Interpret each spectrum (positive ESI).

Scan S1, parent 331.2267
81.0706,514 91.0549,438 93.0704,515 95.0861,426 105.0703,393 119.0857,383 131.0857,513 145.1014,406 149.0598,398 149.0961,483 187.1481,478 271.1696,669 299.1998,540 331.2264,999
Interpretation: Composition C21H31O3+; not identified further. Estimated probability 1.00. Retention time: 12.1 min.
Annotated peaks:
  331.2264 = C21H31O3+ precursor
  271.1696 = C18H23O2+
  187.1481 = C14H19+
  149.0961 = C10H13O+
  149.0598 = C9H9O2+
  131.0857 = C10H11+
  119.0857 = C9H11+
  105.0703 = C8H9+
  95.0861 = C7H11+
  93.0704 = C7H9+
  91.0549 = C7H7+
  81.0706 = C6H9+

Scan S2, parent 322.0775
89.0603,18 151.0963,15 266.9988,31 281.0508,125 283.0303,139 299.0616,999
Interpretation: No confident match or formula. Retention time: 12.4 min.

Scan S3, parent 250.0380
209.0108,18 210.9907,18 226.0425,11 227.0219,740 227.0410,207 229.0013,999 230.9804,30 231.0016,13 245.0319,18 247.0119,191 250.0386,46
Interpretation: No annotation. Retention time: 12.4 min.

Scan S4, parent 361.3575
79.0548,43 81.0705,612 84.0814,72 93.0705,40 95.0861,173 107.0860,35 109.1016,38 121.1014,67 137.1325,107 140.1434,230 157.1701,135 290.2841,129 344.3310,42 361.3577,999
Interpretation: Likely formula C24H44N2 ([M+H]+, ion C24H45N2+). Estimated probability 0.97. Retention time: 11.9 min.
Ranked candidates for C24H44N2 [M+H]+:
  CC(C)=CCCC(C)=CCCC(C)=CCN(CC=C(C)C)CCCCN (in silico) 21%
  something else 79%
Annotated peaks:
  361.3577 = C24H45N2+ precursor
  344.3310 = C24H42N+
  290.2841 = C20H36N+
  157.1701 = C9H21N2+
  140.1434 = C9H18N+
  137.1325 = C10H17+
  109.1016 = C8H13+
  107.0860 = C8H11+
  95.0861 = C7H11+
  93.0705 = C7H9+
  84.0814 = C5H10N+
  81.0705 = C6H9+
  79.0548 = C6H7+

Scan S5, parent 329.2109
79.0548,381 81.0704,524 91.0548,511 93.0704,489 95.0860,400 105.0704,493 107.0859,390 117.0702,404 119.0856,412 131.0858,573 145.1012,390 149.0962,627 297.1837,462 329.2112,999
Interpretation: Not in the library, but it fragments like 4-Androsten-11beta-ol-3,17-dione (CC12CC(O)C3C(CCC4=CC(=O)CCC43C)C1CCC2=O) offset by +26.0157 = +C2H2. So [M+H]+ of C21H28O3. The link is tentative. Retention time: 12.2 min.
Annotated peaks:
  329.2112 = C21H29O3+ precursor
  149.0962 = C10H13O+
  131.0858 = C10H11+
  119.0856 = C9H11+
  117.0702 = C9H9+
  107.0859 = C8H11+
  105.0704 = C8H9+
  95.0860 = C7H11+
  93.0704 = C7H9+
  91.0548 = C7H7+
  81.0704 = C6H9+
  79.0548 = C6H7+

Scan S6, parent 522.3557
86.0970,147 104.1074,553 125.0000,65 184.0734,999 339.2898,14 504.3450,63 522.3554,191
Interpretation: Fragments are those of a lysophosphatidylcholine. Mass fits LPC 18:1, C26H52NO7P, as [M+H]+. Retention time: 12.2 min.
Annotated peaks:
  522.3554 = C26H53NO7P+ precursor
  504.3450 = C26H51NO6P+
  184.0734 = C5H15NO4P+
  125.0000 = C2H6O4P+
  104.1074 = C5H14NO+
  86.0970 = C5H12N+

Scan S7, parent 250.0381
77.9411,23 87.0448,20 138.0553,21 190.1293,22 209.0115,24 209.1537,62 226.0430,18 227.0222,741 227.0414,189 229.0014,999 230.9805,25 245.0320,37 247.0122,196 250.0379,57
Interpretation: Not annotated. Retention time: 12.2 min.

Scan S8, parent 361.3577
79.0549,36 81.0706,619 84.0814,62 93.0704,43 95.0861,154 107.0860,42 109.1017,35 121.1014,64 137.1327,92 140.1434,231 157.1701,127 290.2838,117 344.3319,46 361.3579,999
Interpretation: Likely formula C24H44N2 ([M+H]+, ion C24H45N2+). Estimated probability 0.97. Retention time: 12.0 min.
Ranked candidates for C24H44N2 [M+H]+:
  CC(C)=CCCC(C)=CCCC(C)=CCN(CC=C(C)C)CCCCN (in silico) 21%
  something else 79%
Annotated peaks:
  361.3579 = C24H45N2+ precursor
  344.3319 = C24H42N+
  157.1701 = C9H21N2+
  140.1434 = C9H18N+
  137.1327 = C10H17+
  109.1017 = C8H13+
  107.0860 = C8H11+
  95.0861 = C7H11+
  93.0704 = C7H9+
  84.0814 = C5H10N+
  81.0706 = C6H9+
  79.0549 = C6H7+

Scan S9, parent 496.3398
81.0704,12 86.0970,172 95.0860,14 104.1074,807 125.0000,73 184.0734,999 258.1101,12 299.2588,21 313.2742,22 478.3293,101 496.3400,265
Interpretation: Level 3: LPC 16:0 | C24H50NO7P | [M+H]+. Retention time: 12.1 min.
Annotated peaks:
  496.3400 = C24H51NO7P+ precursor
  478.3293 = C24H49NO6P+
  184.0734 = C5H15NO4P+
  125.0000 = C2H6O4P+
  104.1074 = C5H14NO+
  86.0970 = C5H12N+

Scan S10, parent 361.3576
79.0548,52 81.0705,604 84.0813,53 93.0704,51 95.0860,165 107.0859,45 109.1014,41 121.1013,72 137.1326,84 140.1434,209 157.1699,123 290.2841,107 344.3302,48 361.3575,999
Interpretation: Likely formula C24H44N2 ([M+H]+, ion C24H45N2+). Estimated probability 0.96. Retention time: 12.2 min.
Ranked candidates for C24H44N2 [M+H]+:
  CC(C)=CCCC(C)=CCCC(C)=CCN(CC=C(C)C)CCCCN (in silico) 21%
  something else 79%
Annotated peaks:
  361.3575 = C24H45N2+ precursor
  290.2841 = C20H36N+
  157.1699 = C9H21N2+
  140.1434 = C9H18N+
  137.1326 = C10H17+
  109.1014 = C8H13+
  107.0859 = C8H11+
  95.0860 = C7H11+
  93.0704 = C7H9+
  84.0813 = C5H10N+
  81.0705 = C6H9+
  79.0548 = C6H7+

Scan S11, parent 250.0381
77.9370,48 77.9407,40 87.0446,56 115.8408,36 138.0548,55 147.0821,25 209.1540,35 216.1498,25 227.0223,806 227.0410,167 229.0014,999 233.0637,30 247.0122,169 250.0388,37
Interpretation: No annotation. Retention time: 12.1 min.

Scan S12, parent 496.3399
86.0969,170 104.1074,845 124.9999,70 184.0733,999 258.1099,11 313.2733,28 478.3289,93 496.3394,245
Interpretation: LPC 16:0, C24H50NO7P, [M+H]+; lysophosphatidylcholine by its class-specific fragments. The spectrum gives chain length, not branching or attachment site. Retention time: 12.0 min.
Annotated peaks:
  496.3394 = C24H51NO7P+ precursor
  478.3289 = C24H49NO6P+
  184.0733 = C5H15NO4P+
  124.9999 = C2H6O4P+
  104.1074 = C5H14NO+
  86.0969 = C5H12N+

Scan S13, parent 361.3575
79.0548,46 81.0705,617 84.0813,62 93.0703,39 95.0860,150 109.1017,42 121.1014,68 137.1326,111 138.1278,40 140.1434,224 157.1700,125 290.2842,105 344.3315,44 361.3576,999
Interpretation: Likely formula C24H44N2 ([M+H]+, ion C24H45N2+). Estimated probability 0.97. Retention time: 11.9 min.
Ranked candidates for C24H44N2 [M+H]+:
  CC(C)=CCCC(C)=CCCC(C)=CCN(CC=C(C)C)CCCCN (in silico) 21%
  something else 79%
Annotated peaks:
  361.3576 = C24H45N2+ precursor
  344.3315 = C24H42N+
  290.2842 = C20H36N+
  157.1700 = C9H21N2+
  140.1434 = C9H18N+
  138.1278 = C9H16N+
  137.1326 = C10H17+
  109.1017 = C8H13+
  95.0860 = C7H11+
  93.0703 = C7H9+
  84.0813 = C5H10N+
  81.0705 = C6H9+
  79.0548 = C6H7+

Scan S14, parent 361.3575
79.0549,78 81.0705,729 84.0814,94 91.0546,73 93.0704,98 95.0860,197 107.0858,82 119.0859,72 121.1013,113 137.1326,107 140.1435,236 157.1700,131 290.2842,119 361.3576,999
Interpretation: Likely formula C24H44N2 ([M+H]+, ion C24H45N2+). Estimated probability 0.93. Retention time: 12.5 min.
Ranked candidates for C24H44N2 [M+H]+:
  CC(C)=CCCC(C)=CCCC(C)=CCN(CC=C(C)C)CCCCN (in silico) 21%
  something else 79%
Annotated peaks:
  361.3576 = C24H45N2+ precursor
  290.2842 = C20H36N+
  157.1700 = C9H21N2+
  140.1435 = C9H18N+
  137.1326 = C10H17+
  119.0859 = C9H11+
  107.0858 = C8H11+
  95.0860 = C7H11+
  93.0704 = C7H9+
  91.0546 = C7H7+
  84.0814 = C5H10N+
  81.0705 = C6H9+
  79.0549 = C6H7+

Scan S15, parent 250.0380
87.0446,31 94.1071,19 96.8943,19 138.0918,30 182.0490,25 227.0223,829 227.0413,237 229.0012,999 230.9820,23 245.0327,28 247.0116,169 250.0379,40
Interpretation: Unknown. Retention time: 12.5 min.

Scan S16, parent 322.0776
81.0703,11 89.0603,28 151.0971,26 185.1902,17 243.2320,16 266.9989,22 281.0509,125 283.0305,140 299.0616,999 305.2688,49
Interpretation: Unassigned. Retention time: 12.2 min.

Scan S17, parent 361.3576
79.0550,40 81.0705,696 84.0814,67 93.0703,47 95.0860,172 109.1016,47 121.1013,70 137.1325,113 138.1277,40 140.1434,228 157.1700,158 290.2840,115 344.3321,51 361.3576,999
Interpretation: Likely formula C24H44N2 ([M+H]+, ion C24H45N2+). Estimated probability 0.97. Retention time: 12.1 min.
Ranked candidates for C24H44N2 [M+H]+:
  CC(C)=CCCC(C)=CCCC(C)=CCN(CC=C(C)C)CCCCN (in silico) 21%
  something else 79%
Annotated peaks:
  361.3576 = C24H45N2+ precursor
  344.3321 = C24H42N+
  157.1700 = C9H21N2+
  140.1434 = C9H18N+
  138.1277 = C9H16N+
  137.1325 = C10H17+
  109.1016 = C8H13+
  95.0860 = C7H11+
  93.0703 = C7H9+
  84.0814 = C5H10N+
  81.0705 = C6H9+
  79.0550 = C6H7+

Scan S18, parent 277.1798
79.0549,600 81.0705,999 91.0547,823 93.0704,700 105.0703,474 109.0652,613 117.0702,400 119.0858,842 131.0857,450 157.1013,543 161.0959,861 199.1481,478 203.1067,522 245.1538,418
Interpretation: Composition C17H25O3+; not identified further. Estimated probability 1.00. Retention time: 12.2 min.
Annotated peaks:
  245.1538 = C16H21O2+
  203.1067 = C13H15O2+
  199.1481 = C15H19+
  161.0959 = C11H13O+
  157.1013 = C12H13+
  131.0857 = C10H11+
  119.0858 = C9H11+
  117.0702 = C9H9+
  109.0652 = C7H9O+
  105.0703 = C8H9+
  93.0704 = C7H9+
  91.0547 = C7H7+
  81.0705 = C6H9+
  79.0549 = C6H7+

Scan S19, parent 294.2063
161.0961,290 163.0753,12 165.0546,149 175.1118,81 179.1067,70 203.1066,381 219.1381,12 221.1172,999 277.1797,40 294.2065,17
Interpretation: Composition C17H28NO3+; not identified further. Estimated probability 1.00. Retention time: 12.3 min.
Annotated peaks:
  294.2065 = C17H28NO3+ precursor
  221.1172 = C13H17O3+
  179.1067 = C11H15O2+
  175.1118 = C12H15O+
  165.0546 = C9H9O3+
  161.0961 = C11H13O+

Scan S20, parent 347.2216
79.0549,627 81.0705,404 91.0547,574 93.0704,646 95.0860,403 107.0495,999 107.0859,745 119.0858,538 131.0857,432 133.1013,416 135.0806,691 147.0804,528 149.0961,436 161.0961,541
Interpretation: Likely formula C21H30O4 ([M+H]+, ion C21H31O4+). Estimated probability 0.90. Retention time: 12.3 min.
Annotated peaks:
  161.0961 = C11H13O+
  149.0961 = C10H13O+
  147.0804 = C10H11O+
  135.0806 = C9H11O+
  131.0857 = C10H11+
  119.0858 = C9H11+
  107.0859 = C8H11+
  107.0495 = C7H7O+
  95.0860 = C7H11+
  93.0704 = C7H9+
  91.0547 = C7H7+
  81.0705 = C6H9+
  79.0549 = C6H7+

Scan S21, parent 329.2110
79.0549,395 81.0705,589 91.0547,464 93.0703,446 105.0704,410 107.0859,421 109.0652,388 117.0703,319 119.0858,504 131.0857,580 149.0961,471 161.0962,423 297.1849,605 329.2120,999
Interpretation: Composition C21H29O3+; not identified further. Estimated probability 1.00. Retention time: 12.3 min.
Annotated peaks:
  329.2120 = C21H29O3+ precursor
  297.1849 = C20H25O2+
  161.0962 = C11H13O+
  149.0961 = C10H13O+
  131.0857 = C10H11+
  119.0858 = C9H11+
  117.0703 = C9H9+
  109.0652 = C7H9O+
  107.0859 = C8H11+
  105.0704 = C8H9+
  93.0703 = C7H9+
  91.0547 = C7H7+
  81.0705 = C6H9+
  79.0549 = C6H7+

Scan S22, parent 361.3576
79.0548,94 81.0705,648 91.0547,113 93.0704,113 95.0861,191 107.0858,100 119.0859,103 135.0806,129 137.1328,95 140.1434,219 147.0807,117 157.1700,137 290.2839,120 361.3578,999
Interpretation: Likely formula C24H44N2 ([M+H]+, ion C24H45N2+). Estimated probability 0.92. Retention time: 12.5 min.
Ranked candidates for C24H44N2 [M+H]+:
  CC(C)=CCCC(C)=CCCC(C)=CCN(CC=C(C)C)CCCCN (in silico) 21%
  something else 79%
Annotated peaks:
  361.3578 = C24H45N2+ precursor
  157.1700 = C9H21N2+
  140.1434 = C9H18N+
  137.1328 = C10H17+
  119.0859 = C9H11+
  107.0858 = C8H11+
  95.0861 = C7H11+
  93.0704 = C7H9+
  91.0547 = C7H7+
  81.0705 = C6H9+
  79.0548 = C6H7+

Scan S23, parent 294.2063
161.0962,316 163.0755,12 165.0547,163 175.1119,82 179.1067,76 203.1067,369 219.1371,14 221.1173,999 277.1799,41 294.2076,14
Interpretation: Composition C17H28NO3+; not identified further. Class: Benzene and substituted derivatives. Estimated probability 1.00. Retention time: 12.1 min.
Annotated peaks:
  294.2076 = C17H28NO3+ precursor
  277.1799 = C17H25O3+
  221.1173 = C13H17O3+
  179.1067 = C11H15O2+
  175.1119 = C12H15O+
  165.0547 = C9H9O3+
  161.0962 = C11H13O+

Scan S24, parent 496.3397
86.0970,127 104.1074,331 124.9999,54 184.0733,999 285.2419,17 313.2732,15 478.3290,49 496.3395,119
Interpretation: Level 3: LPC 16:0 | C24H50NO7P | [M+H]+. Retention time: 12.0 min.
Annotated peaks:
  496.3395 = C24H51NO7P+ precursor
  478.3290 = C24H49NO6P+
  184.0733 = C5H15NO4P+
  124.9999 = C2H6O4P+
  104.1074 = C5H14NO+
  86.0970 = C5H12N+

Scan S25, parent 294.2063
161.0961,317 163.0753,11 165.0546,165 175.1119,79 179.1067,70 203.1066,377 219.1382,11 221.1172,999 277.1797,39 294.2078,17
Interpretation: Composition C17H28NO3+; not identified further. Class: Benzene and substituted derivatives. Estimated probability 1.00. Retention time: 11.9 min.
Annotated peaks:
  294.2078 = C17H28NO3+ precursor
  221.1172 = C13H17O3+
  179.1067 = C11H15O2+
  175.1119 = C12H15O+
  165.0546 = C9H9O3+
  161.0961 = C11H13O+

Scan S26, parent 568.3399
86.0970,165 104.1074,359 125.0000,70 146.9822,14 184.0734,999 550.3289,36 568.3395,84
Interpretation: [M+H]+ of LPC 22:6, C30H50NO7P (rule-based lipid annotation). Retention time: 12.0 min.
Annotated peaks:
  568.3395 = C30H51NO7P+ precursor
  184.0734 = C5H15NO4P+
  125.0000 = C2H6O4P+
  104.1074 = C5H14NO+
  86.0970 = C5H12N+

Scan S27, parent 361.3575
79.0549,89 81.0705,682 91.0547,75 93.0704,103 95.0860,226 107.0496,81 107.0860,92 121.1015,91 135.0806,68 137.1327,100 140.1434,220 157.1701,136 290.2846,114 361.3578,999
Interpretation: Likely formula C24H44N2 ([M+H]+, ion C24H45N2+). Estimated probability 0.94. Retention time: 12.6 min.
Ranked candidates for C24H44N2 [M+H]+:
  CC(C)=CCCC(C)=CCCC(C)=CCN(CC=C(C)C)CCCCN (in silico) 21%
  something else 79%
Annotated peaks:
  361.3578 = C24H45N2+ precursor
  290.2846 = C20H36N+
  157.1701 = C9H21N2+
  140.1434 = C9H18N+
  137.1327 = C10H17+
  107.0860 = C8H11+
  95.0860 = C7H11+
  93.0704 = C7H9+
  91.0547 = C7H7+
  81.0705 = C6H9+
  79.0549 = C6H7+

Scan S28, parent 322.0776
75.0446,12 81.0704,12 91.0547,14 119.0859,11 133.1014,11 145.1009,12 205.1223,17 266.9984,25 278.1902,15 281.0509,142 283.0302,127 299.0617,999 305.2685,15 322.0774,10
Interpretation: No confident match or formula. Retention time: 12.1 min.

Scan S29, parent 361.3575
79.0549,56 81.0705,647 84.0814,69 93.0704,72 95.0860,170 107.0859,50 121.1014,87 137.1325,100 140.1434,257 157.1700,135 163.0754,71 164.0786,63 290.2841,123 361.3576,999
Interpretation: Likely formula C24H44N2 ([M+H]+, ion C24H45N2+). Estimated probability 0.95. Retention time: 12.3 min.
Ranked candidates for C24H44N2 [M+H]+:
  CC(C)=CCCC(C)=CCCC(C)=CCN(CC=C(C)C)CCCCN (in silico) 21%
  something else 79%
Annotated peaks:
  361.3576 = C24H45N2+ precursor
  290.2841 = C20H36N+
  157.1700 = C9H21N2+
  140.1434 = C9H18N+
  137.1325 = C10H17+
  107.0859 = C8H11+
  95.0860 = C7H11+
  93.0704 = C7H9+
  84.0814 = C5H10N+
  81.0705 = C6H9+
  79.0549 = C6H7+

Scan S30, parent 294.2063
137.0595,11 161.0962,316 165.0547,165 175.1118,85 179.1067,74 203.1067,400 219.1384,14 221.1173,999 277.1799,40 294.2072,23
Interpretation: Composition C17H28NO3+; not identified further. Class: Benzene and substituted derivatives. Estimated probability 1.00. Retention time: 12.0 min.
Annotated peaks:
  294.2072 = C17H28NO3+ precursor
  277.1799 = C17H25O3+
  221.1173 = C13H17O3+
  179.1067 = C11H15O2+
  175.1118 = C12H15O+
  165.0547 = C9H9O3+
  161.0962 = C11H13O+

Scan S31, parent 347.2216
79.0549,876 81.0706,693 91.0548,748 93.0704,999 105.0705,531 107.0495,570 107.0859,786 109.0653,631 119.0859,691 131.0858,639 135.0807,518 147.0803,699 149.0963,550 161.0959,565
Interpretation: Likely formula C21H30O4 ([M+H]+, ion C21H31O4+). Estimated probability 0.89. Retention time: 12.1 min.
Annotated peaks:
  161.0959 = C11H13O+
  149.0963 = C10H13O+
  147.0803 = C10H11O+
  135.0807 = C9H11O+
  131.0858 = C10H11+
  119.0859 = C9H11+
  109.0653 = C7H9O+
  107.0859 = C8H11+
  107.0495 = C7H7O+
  105.0705 = C8H9+
  93.0704 = C7H9+
  91.0548 = C7H7+
  81.0706 = C6H9+
  79.0549 = C6H7+

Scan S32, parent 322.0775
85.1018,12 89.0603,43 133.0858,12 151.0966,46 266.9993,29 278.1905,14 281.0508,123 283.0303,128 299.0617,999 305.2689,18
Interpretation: No annotation. Retention time: 12.3 min.

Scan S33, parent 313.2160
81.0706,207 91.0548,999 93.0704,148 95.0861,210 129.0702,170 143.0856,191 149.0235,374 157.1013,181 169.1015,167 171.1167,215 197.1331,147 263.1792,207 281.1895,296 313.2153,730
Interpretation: Composition C21H29O2+; not identified further. Estimated probability 1.00. Retention time: 12.3 min.
Annotated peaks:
  313.2153 = C21H29O2+ precursor
  263.1792 = C20H23+
  197.1331 = C15H17+
  171.1167 = C13H15+
  169.1015 = C13H13+
  157.1013 = C12H13+
  143.0856 = C11H11+
  129.0702 = C10H9+
  95.0861 = C7H11+
  93.0704 = C7H9+
  91.0548 = C7H7+
  81.0706 = C6H9+

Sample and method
Source given for the study: environmental samples
Instrument: Q Exactive
Study design: Surface seawater dissolved organic matter extracts from the California Current Ecosystem were analysed by native electrospray mass spectrometry. Extracts were measured with and without addition of a metal mix to study metal-binding functional metabolomics.
Preparation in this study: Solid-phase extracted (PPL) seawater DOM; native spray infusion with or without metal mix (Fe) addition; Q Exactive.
Treatment: no metal added
Material: surface seawater DOM (PPL extract)
Setting: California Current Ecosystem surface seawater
Method: native electrospray, Q Exactive
Data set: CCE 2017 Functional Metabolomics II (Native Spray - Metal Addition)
